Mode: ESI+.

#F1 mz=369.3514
- Vs (>60%): 147.1170 [C11H15+] 369.3518 [C27H45+ precursor]
- S (25-60%): 81.0701 [C6H9+] 95.0857 [C7H11+] 109.1014 [C8H13+] 135.1170 [C10H15+] 161.1327 [C12H17+]
- M (5-25%): 57.0704 [C4H9+] 69.0704 [C5H9+] 83.0859 [C6H11+] 97.1013 [C7H13+] 107.0857 [C8H11+] 121.1013 123.1171 [C9H15+] 133.1015 149.1328 [C11H17+] 175.1483 [C13H19+ loss of C14H26] 215.1803 [C16H23+ loss of C11H22]
Annotation: The ion is C27H45+. Class: Steroids and steroid derivatives. Estimated probability 1.00. Retention time: 0.4 min.

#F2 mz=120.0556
- Vs (>60%): 120.0557 [C6H6N3+ precursor]
- S (25-60%): 79.0294 [C4H3N2+ loss of C2H3N] 93.0449 [C5H5N2+ loss of HCN]
- M (5-25%): 68.0499
- W (<5%): 52.0188 [C3H2N+ loss of C3H4N2] 66.0343 [C4H4N+ loss of C2H2N2] 91.0544
Annotation: The ion is C6H6N3+. Estimated probability 1.00. Retention time: 0.4 min.

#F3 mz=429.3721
- Vs (>60%): 429.3724 [C29H49O2+ precursor]
- S (25-60%): 95.0858 [C7H11+]
- M (5-25%): 57.0704 [C4H9+] 69.0703 [C5H9+] 71.0858 [C5H11+] 81.0701 [C6H9+] 83.0855 [C6H11+] 85.1014 [C6H13+] 97.1013 [C7H13+] 109.1013 [C8H13+] 121.1015 123.1170 [C9H15+] 133.1020 145.1013 [C11H13+] 159.1171 [C12H15+] 161.1328 [C12H17+] 365.3409 [C24H45O2+ loss of C5H4] 411.3622 [C29H47O+ loss of H2O]
Annotation: The ion is C29H49O2+. Estimated probability 1.00. Retention time: 0.4 min.

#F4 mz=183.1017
- Vs (>60%): 95.0493 [C6H7O+ loss of C4H8O2] 123.0441 [C7H7O2+ loss of C3H8O] 123.0805 125.0596 [C7H9O2+ loss of C3H6O] 137.0959 [C9H13O+ loss of CH2O2] 165.0913 [C10H13O2+ loss of H2O]
- S (25-60%): 81.0700 [C6H9+ loss of C4H6O3] 93.0701 [C7H9+ loss of C3H6O3] 95.0858 [C7H11+ loss of C3H4O3] 97.0649 [C6H9O+ loss of C4H6O2] 99.0440 [C5H7O2+ loss of C5H8O] 109.1011 [C8H13+ loss of C2H2O3] 119.0856 [C9H11+ loss of CH2O2 + H2O] 155.0701 [C8H11O3+ loss of C2H4] 165.9784 183.1022 [C10H15O3+ precursor]
- M (5-25%): 140.0469 [C7H8O3+•] 147.0799 [C10H11O+ loss of 2 H2O]
Annotation: The ion is C10H15O3+. Estimated probability 1.00. Retention time: 0.4 min.

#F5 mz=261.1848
- Vs (>60%): 261.1846 [C17H25O2+ precursor]
- S (25-60%): 57.0704 [C4H9+]
- M (5-25%): 149.0234 205.1221 [C13H17O2+ loss of C4H8]
- W (<5%): 52.0113 82.9425 84.8692 107.0853 [C8H11+ loss of C9H14O2] 131.0368 163.1122 [C11H15O+ loss of C6H10O] 177.8868
Annotation: The ion is C17H25O2+. Estimated probability 0.99. Retention time: 0.4 min.
Ranked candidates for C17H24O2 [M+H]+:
- 1-(3,5-ditert-butyl-4-hydroxyphenyl)prop-2-en-1-one, C=CC(=O)c1cc(C(C)(C)C)c(O)c(C(C)(C)C)c1: 0.06
- 3-(3,5-ditert-butyl-4-hydroxyphenyl)prop-1-en-1-one, CC(C)(C)c1cc(CC=C=O)cc(C(C)(C)C)c1O: 0.05
- CC(=O)c1cc(C(C)(C)C)c(C=O)c(C(C)(C)C)c1 (in silico): 0.03
- other: 0.86

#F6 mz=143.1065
- Vs (>60%): 69.0703 [C5H9+ loss of C3H6O2] 83.0858 [C6H11+ loss of C2H4O2]
- S (25-60%): 55.0548 [C4H7+ loss of C4H8O2] 97.1013 [C7H13+ loss of CH2O2]
- M (5-25%): 57.0705 [C4H9+ loss of C4H6O2] 69.0339 [C4H5O+ loss of C4H10O] 71.0495 [C4H7O+ loss of C4H8O] 73.0288 [C3H5O2+ loss of C5H10] 81.0701 [C6H9+ loss of C2H6O2] 83.0492 [C5H7O+ loss of C3H8O] 85.0651 [C5H9O+ loss of C3H6O] 97.0648 [C6H9O+ loss of C2H6O] 98.0714 107.0856 [C8H11+ loss of 2 H2O] 125.0598 125.0965 143.1065 [C8H15O2+ precursor]
- W (<5%): 102.0916
Annotation: Ion C8H15O2+, likely [M+H]+ of C8H14O2; structure open. Estimated probability 0.81. Retention time: 0.5 min.
Ranked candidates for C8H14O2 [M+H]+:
- CCCC1CCCC(=O)O1: 0.10
- other: 0.90

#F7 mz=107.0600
- Vs (>60%): 67.0295 [C3H3N2+ loss of C3H4]
- S (25-60%): 66.0343 [C4H4N+ loss of C2H3N] 79.0545
- M (5-25%): 91.0292 [C5H3N2+ loss of CH4] 91.0542 95.0490 107.0602 [C6H7N2+ precursor]
- W (<5%): 80.0500 [C5H6N+ loss of HCN]
Annotation: The ion is C6H7N2+. Estimated probability 1.00. Retention time: 0.5 min.

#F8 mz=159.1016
- Vs (>60%): 97.0649 [C6H9O+ loss of C2H6O2]
- S (25-60%): 113.9638 131.9743 141.0911 [C8H13O2+ loss of H2O]
- M (5-25%): 55.9350 71.0495 [C4H7O+ loss of C4H8O2] 72.9375 81.0701 [C6H9+ loss of C2H6O3] 90.9478 95.0856 [C7H11+ loss of CH2O2 + H2O] 113.0598 [C6H9O2+ loss of C2H6O] 123.0806 125.9611 128.9508 135.9455 141.0547 146.9614 153.9561
Annotation: Ion C8H15O3+, likely [M+H]+ of C8H14O3; structure open. Estimated probability 0.96. Retention time: 0.6 min.

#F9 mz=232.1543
- Vs (>60%): 85.0286 [C4H5O2+ loss of C7H17NO2]
- S (25-60%): 232.1544 [C11H22NO4+ precursor]
- M (5-25%): 60.0813 [C3H10N+ loss of C8H12O4] 84.9598 97.0650 [C6H9O+ loss of C5H13NO3] 99.0441 [C5H7O2+ loss of C6H15NO2] 173.0811 [C8H13O4+ loss of C3H9N] 197.0809 215.0591 215.0911
- W (<5%): 74.0604 86.0966 95.0492 [C6H7O+ loss of C5H15NO3] 137.0596 151.0753 155.0701 [C8H11O3+ loss of C3H11NO] 179.0701 203.0591
Annotation: Fragments are those of a acylcarnitine. Mass fits CAR 4:0, C11H21NO4, as [M+H]+. Retention time: 0.6 min.

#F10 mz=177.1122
- Vs (>60%): 97.0649 [C6H9O+ loss of C2H8O3] 141.0910 [C8H13O2+ loss of 2 H2O]
- M (5-25%): 58.0656 81.0701 [C6H9+ loss of C2H8O4] 95.0857 [C7H11+ loss of CH6O4] 119.0493 123.0805 128.9508 146.9614
- W (<5%): 55.9349 113.0599 135.9454 141.0550 153.9563
Annotation: Ion C8H17O4+, likely [M+H]+ of C8H16O4; structure open. Estimated probability 0.96. Retention time: 0.7 min.
Ranked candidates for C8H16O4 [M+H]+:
- CC(O)C1(O)CCC(O)OC1C (in silico): 0.18
- 2,3-Dihydropyrenophorolic acid, CC(O)CCC(O)CCC(=O)O: 0.04
- other: 0.78

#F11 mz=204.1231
- Vs (>60%): 141.0912 [C8H13O2+ loss of CH5NO2] 169.0863 [C9H13O3+ loss of H2O + NH3]
- S (25-60%): 81.0702 [C6H9+ loss of C3H9NO4] 109.0650 127.0755 [C7H11O2+ loss of C2H7NO2] 187.0968 [C9H15O4+ loss of NH3]
- M (5-25%): 95.0857 97.0650 99.0805 113.0964 123.0806 151.0758 [C9H11O2+ loss of 2 H2O + NH3] 155.1069
- W (<5%): 79.0545 [C6H7+ loss of C3H11NO4] 84.9600 121.0650 132.1023 139.9823
Annotation: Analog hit: gamma-Octanolactone | CCCCC1CCC(=O)O1 | [M+NH4]+ | delta +43.9898 | +CO2. Formula C9H14O4, [M+NH4]+. The link is tentative. Retention time: 0.7 min.

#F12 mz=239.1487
- Vs (>60%): 89.0599 [C4H9O2+ loss of C6H14O4]
- S (25-60%): 133.0862
- M (5-25%): 239.1492 [C10H23O6+ precursor]
- W (<5%): 107.0705 181.0481 195.1233 221.0793
Annotation: The ion is C10H23O6+. Class: Organooxygen compounds. May be an in-source fragment. Estimated probability 1.00. Retention time: 0.7 min.

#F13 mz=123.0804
- Vs (>60%): 79.0182 [C5H3O+ loss of C3H8] 88.0234
- S (25-60%): 56.9654
- M (5-25%): 67.0547 [C5H7+ loss of C3H4O] 70.0129 95.0493 [C6H7O+ loss of C2H4] 95.0857 [C7H11+ loss of CO] 105.0701 [C8H9+ loss of H2O] 123.0806
- W (<5%): 79.0545 81.0702 [C6H9+ loss of C2H2O]
Annotation: Ion C8H11O+, likely [M+H]+ of C8H10O; structure open. Estimated probability 0.98. Retention time: 0.8 min.

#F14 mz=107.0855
- Vs (>60%): 79.0546 [C6H7+ loss of C2H4] 91.0544 [C7H7+ loss of CH4] 107.0857 [C8H11+ precursor]
- S (25-60%): 105.0701
- M (5-25%): 56.9653 65.0391 [C5H5+ loss of C3H6] 67.0547 [C5H7+ loss of C3H4] 89.0600 91.0229 95.0494
- W (<5%): 87.0042
Annotation: The ion is C8H11+. May be an in-source fragment. Estimated probability 1.00. Retention time: 0.8 min.

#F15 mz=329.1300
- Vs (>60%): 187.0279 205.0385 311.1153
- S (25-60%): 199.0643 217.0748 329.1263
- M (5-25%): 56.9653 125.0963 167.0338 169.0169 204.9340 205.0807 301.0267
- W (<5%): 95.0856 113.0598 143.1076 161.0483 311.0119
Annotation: Unassigned. Retention time: 0.9 min.

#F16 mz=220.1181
- Vs (>60%): 139.0756 [C8H11O2+ loss of CH7NO3] 167.0707 [C9H11O3+ loss of 2 H2O + NH3] 185.0814 [C9H13O4+ loss of H2O + NH3]
- S (25-60%): 84.9600 90.9767 125.0600 [C7H9O2+ loss of C2H9NO3] 141.0549 [C7H9O3+ loss of C2H9NO2] 167.1070 186.0905
- M (5-25%): 56.9655 93.0702 [C7H9+ loss of C2H9NO5] 97.0650 [C6H9O+ loss of C3H9NO4] 111.0808 [C7H11O+ loss of C2H7NO4] 181.0496 191.0594 193.0382 199.0633 203.0916 [C9H15O5+ loss of NH3]
Annotation: Ion C9H18NO5+, likely [M+NH4]+ of C9H14O5; structure open. Estimated probability 0.92. Retention time: 0.9 min.

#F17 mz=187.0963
- Vs (>60%): 81.0702 [C6H9+ loss of C3H6O4] 141.0911 [C8H13O2+ loss of CH2O2] 153.0311
- S (25-60%): 95.0857 [C7H11+ loss of C2H4O4] 99.0806 [C6H11O+ loss of C3H4O3] 109.0650 [C7H9O+ loss of C2H6O3] 123.0806 127.0756 [C7H11O2+ loss of C2H4O2] 144.0257 151.0757 [C9H11O2+ loss of 2 H2O] 169.0862 [C9H13O3+ loss of H2O]
- M (5-25%): 55.9350 56.9654 88.0217 97.0650 [C6H9O+ loss of C3H6O3] 105.0700 [C8H9+ loss of CH6O4] 118.0465 163.9404
Annotation: Ion C9H15O4+, likely [M+H]+ of C9H14O4; structure open. Estimated probability 0.96. Retention time: 0.9 min.

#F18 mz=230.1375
- Vs (>60%): 72.0812 133.1013
- S (25-60%): 81.0703 [C6H9+ loss of C5H11NO4] 85.0650 [C5H9O+ loss of C6H11NO3] 86.0968 97.0650 [C6H9O+ loss of C5H11NO3] 99.0444 [C5H7O2+ loss of C6H13NO2] 107.0856 [C8H11+ loss of C3H9NO4] 113.0600 [C6H9O2+ loss of C5H11NO2] 116.0707 135.0806 175.1121 183.1130 193.1221
- M (5-25%): 123.0807 149.0959 [C10H13O+ loss of CH7NO3] 167.1071 [C10H15O2+ loss of CH5NO2] 195.1017 [C11H15O3+ loss of H2O + NH3]
Annotation: The ion is C11H20NO4+. Estimated probability 1.00. Retention time: 1.0 min.

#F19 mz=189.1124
- Vs (>60%): 97.1014 [C7H13+ loss of C2H4O4] 125.0962 147.1171
- S (25-60%): 55.0548 [C4H7+ loss of C5H10O4] 69.0703 [C5H9+ loss of C4H8O4] 81.0703 [C6H9+ loss of C3H8O4] 83.0859 [C6H11+ loss of C3H6O4] 97.0650 [C6H9O+ loss of C3H8O3] 107.0856 [C8H11+ loss of CH6O4] 111.0441 [C6H7O2+ loss of C3H10O2] 118.0464 125.0600 [C7H9O2+ loss of C2H8O2] 146.0598 153.0545 153.0914 [C9H13O2+ loss of 2 H2O] 171.0650 171.1171 173.0809 [C8H13O4+ loss of CH4]
Annotation: Ion C9H17O4+, likely [M+H]+ of C9H16O4; structure open. Estimated probability 0.94. Retention time: 1.0 min.

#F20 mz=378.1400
- Vs (>60%): 155.0704 [C8H11O3+] 199.0603 [C9H11O5+ loss of C6H13NO5]
- S (25-60%): 140.0470 [C7H8O3+•] 181.0859 [C10H13O3+ loss of C5H11NO7]
- M (5-25%): 85.0287 [C4H5O2+] 95.0493 [C6H7O+] 123.0441 [C7H7O2+] 137.0599 [C8H9O2+] 180.0871 [C6H14NO5+ loss of C9H10O5] 181.0503 [C9H9O4+ loss of C6H15NO6] 199.0965 [C10H15O4+ loss of C5H9NO6]
- W (<5%): 97.0285 [C5H5O2+]
Annotation: Glucosyringic acid, COc1cc(C(=O)O)cc(OC)c1OC1OC(CO)C(O)C(O)C1O or a close isomer (C15H20O10, [M+NH4]+). Class: Tannins. Estimated probability 0.94. Retention time: 1.0 min.
Ranked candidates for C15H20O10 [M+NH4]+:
- Glucosyringic acid, COc1cc(C(=O)O)cc(OC)c1OC1OC(CO)C(O)C(O)C1O: 0.35
- Benzoic acid + 1O, 2MeO, O-Hex, COc1cc(C(=O)OC2OC(CO)C(O)C(O)C2O)cc(OC)c1O: 0.18
- other: 0.47

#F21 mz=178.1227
- Vs (>60%): 178.1229 [C11H16NO+ precursor]
- S (25-60%): 119.0493 [C8H7O+ loss of C3H9N]
- M (5-25%): 58.0657 [C3H8N+ loss of C8H8O] 91.0544 [C7H7+ loss of C4H9NO]
- W (<5%): 59.0735 81.0701 97.0649 99.0806 [C6H11O+ loss of C5H5N] 118.0463 142.0947
Annotation: The ion is C11H16NO+. Estimated probability 1.00. Retention time: 1.0 min.
Ranked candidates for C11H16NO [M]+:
- (3-formylphenyl)methyl-trimethylazanium, C[N+](C)(C)Cc1cccc(C=O)c1: 0.30
- (2-formylphenyl)methyl-trimethylazanium, C[N+](C)(C)Cc1ccccc1C=O: 0.27
- trimethyl(phenacyl)azanium, C[N+](C)(C)CC(=O)c1ccccc1: 0.16
- (4-formylphenyl)methyl-trimethylazanium, C[N+](C)(C)Cc1ccc(C=O)cc1: 0.04
- other: 0.23

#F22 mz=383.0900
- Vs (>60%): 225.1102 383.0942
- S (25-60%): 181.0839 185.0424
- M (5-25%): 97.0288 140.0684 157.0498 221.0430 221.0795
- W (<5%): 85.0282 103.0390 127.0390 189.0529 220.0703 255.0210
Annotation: Unassigned. Retention time: 1.1 min.

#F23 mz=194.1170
- Vs (>60%): 194.1178 [C11H16NO2+ precursor]
- S (25-60%): 135.0443 [C8H7O2+ loss of C3H9N]
- M (5-25%): 58.0657 [C3H8N+ loss of C8H8O2] 89.0600 93.0701 [C7H9+ loss of C4H7NO2] 105.0700 [C8H9+ loss of C3H7NO2] 107.0492 [C7H7O+ loss of C4H9NO] 107.0854 [C8H11+ loss of C3H5NO2] 109.9586 133.1012 135.0807 149.0964 [C10H13O+ loss of CH3NO] 170.9738
- W (<5%): 56.9654 91.0543 [C7H7+ loss of C4H9NO2] 95.0493 [C6H7O+ loss of C5H9NO] 95.0856 [C7H11+ loss of C4H5NO2] 149.0594 [C9H9O2+ loss of C2H7N]
Annotation: The ion is C11H16NO2+. Estimated probability 1.00. Retention time: 1.1 min.

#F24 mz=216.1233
- Vs (>60%): 181.0862 [C10H13O3+ loss of H2O + NH3]
- S (25-60%): 99.0442 [C5H7O2+ loss of C5H11NO2] 139.0757 [C8H11O2+ loss of C2H7NO2] 153.0913 [C9H13O2+ loss of CH5NO2]
- M (5-25%): 81.0701 [C6H9+ loss of C4H9NO4] 83.0494 [C5H7O+ loss of C5H11NO3] 93.0702 [C7H9+ loss of C3H9NO4] 95.0493 [C6H7O+ loss of C4H11NO3] 101.0598 [C5H9O2+ loss of C5H9NO2] 107.0859 [C8H11+ loss of C2H7NO4] 109.0651 [C7H9O+ loss of C3H9NO3] 111.0806 [C7H11O+ loss of C3H7NO3] 121.0648 [C8H9O+ loss of C2H9NO3] 135.0804 155.0709 [C8H11O3+ loss of C2H7NO] 163.0756 [C10H11O2+ loss of 2 H2O + NH3] 175.0280 199.0962 [C10H15O4+ loss of NH3]
Annotation: The ion is C10H18NO4+. Estimated probability 1.00. Retention time: 1.1 min.

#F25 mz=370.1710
- Vs (>60%): 85.0287 [C4H5O2+] 103.0391 [C4H7O3+] 127.0392 [C6H7O3+] 145.0498 [C6H9O4+] 163.0605 [C6H11O5+]
- M (5-25%): 95.0857 [C7H11+] 97.0288 [C5H5O2+] 99.0442 [C5H7O2+] 109.0285 [C6H5O2+] 140.0679 147.1171 [C11H15+] 161.1327 [C12H17+] 181.0842 187.0595 [C8H11O5+ loss of C6H17NO5] 271.0824 [C12H15O7+ loss of C2H13NO3]
- W (<5%): 81.0705 289.0909 307.1026 [C12H19O9+ loss of C2H9NO]
Annotation: Ion C14H28NO10+, likely [M+NH4]+ of C14H24O10; structure open. Class: Saccharolipids. Estimated probability 0.99. Retention time: 1.1 min.
Ranked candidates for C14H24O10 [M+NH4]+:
- CCOC1OC(COC(=O)CC(C)(O)CC(=O)O)C(O)C(O)C1O: 0.23
- CCOC1OC(CO)C(OC(=O)CC(C)(O)CC(=O)O)C(O)C1O: 0.07
- other: 0.70

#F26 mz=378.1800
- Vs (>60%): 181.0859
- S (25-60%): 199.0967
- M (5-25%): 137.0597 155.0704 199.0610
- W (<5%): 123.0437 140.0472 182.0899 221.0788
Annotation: Unknown. Retention time: 1.1 min.

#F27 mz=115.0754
- Vs (>60%): 69.0703 [C5H9+ loss of CH2O2]
- M (5-25%): 56.9654 73.0652 [C4H9O+ loss of C2H2O] 97.0650 [C6H9O+ loss of H2O] 115.0756 [C6H11O2+ precursor]
- W (<5%): 55.0549
Annotation: Ion C6H11O2+, likely [M+H]+ of C6H10O2; structure open. Class: Lactones. Estimated probability 0.96. Retention time: 1.2 min.
Ranked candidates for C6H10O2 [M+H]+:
- Caprolactone, O=C1CCCCCO1: 0.13
- 5-Hexanolide, CC1CCCC(=O)O1: 0.05
- Gamma-Caprolactone, CCC1CCC(=O)O1: 0.04
- other: 0.78

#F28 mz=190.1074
- Vs (>60%): 137.0599 [C8H9O2+ loss of 2 H2O + NH3] 173.0812 [C8H13O4+ loss of NH3]
- S (25-60%): 155.0705 [C8H11O3+ loss of H2O + NH3]
- M (5-25%): 81.0702 [C6H9+ loss of C2H7NO4] 93.0702 [C7H9+ loss of CH7NO4] 99.0443 [C5H7O2+ loss of C3H9NO2] 105.0702 105.9632 109.0650 [C7H9O+ loss of CH7NO3] 111.0442 [C6H7O2+ loss of C2H9NO2] 116.9665 121.9661 125.0962 127.0755 [C7H11O2+ loss of CH5NO2] 139.9823 147.1171 167.9772 171.1167
Annotation: Ion C8H16NO4+, likely [M+NH4]+ of C8H12O4; structure open. Estimated probability 0.93. Retention time: 1.2 min.

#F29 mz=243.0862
- Vs (>60%): 155.0705 [C8H11O3+ loss of C3H4O3] 181.0498 [C9H9O4+ loss of C2H6O2]
- S (25-60%): 140.0469 [C7H8O3+•] 193.0499 [C10H9O4+ loss of CH6O2] 215.0594
- M (5-25%): 95.0493 [C6H7O+ loss of C5H8O5] 123.0442 [C7H7O2+ loss of C4H8O4] 137.0598 [C8H9O2+ loss of C3H6O4] 165.0549 [C9H9O3+ loss of C2H6O3] 180.0416 [C9H8O4+•] 195.0654 [C10H11O4+ loss of CH4O2] 197.0488 197.0804 [C10H13O4+ loss of CH2O2] 203.0591 207.0655 [C11H11O4+ loss of 2 H2O] 225.0762 [C11H13O5+ loss of H2O] 233.0701 243.0859 [C11H15O6+ precursor]
Annotation: Ion C11H15O6+, likely [M+H]+ of C11H14O6; structure open. Class: Organooxygen compounds. Estimated probability 0.98. Retention time: 1.2 min.
Ranked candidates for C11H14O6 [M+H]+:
- 2,3-dihydroxy-1-(4-hydroxy-3,5-dimethoxyphenyl)propan-1-one, COc1cc(C(=O)C(O)CO)cc(OC)c1O: 0.48
- methyl 2-hydroxy-2-(4-hydroxy-3,5-dimethoxyphenyl)acetate, COC(=O)C(O)c1cc(OC)c(O)c(OC)c1: 0.04
- other: 0.48

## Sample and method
Source: Homo sapiens
MS platform: Q Exactive
Study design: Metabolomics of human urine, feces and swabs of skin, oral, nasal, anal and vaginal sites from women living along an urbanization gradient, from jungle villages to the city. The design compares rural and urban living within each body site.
Sample: material: oral cavity; extract: ethanol-water (9:1); clinical group: healthy; method: C18 positive ESI, Q Exactive
Study: Amerindians UrbanizationGradient
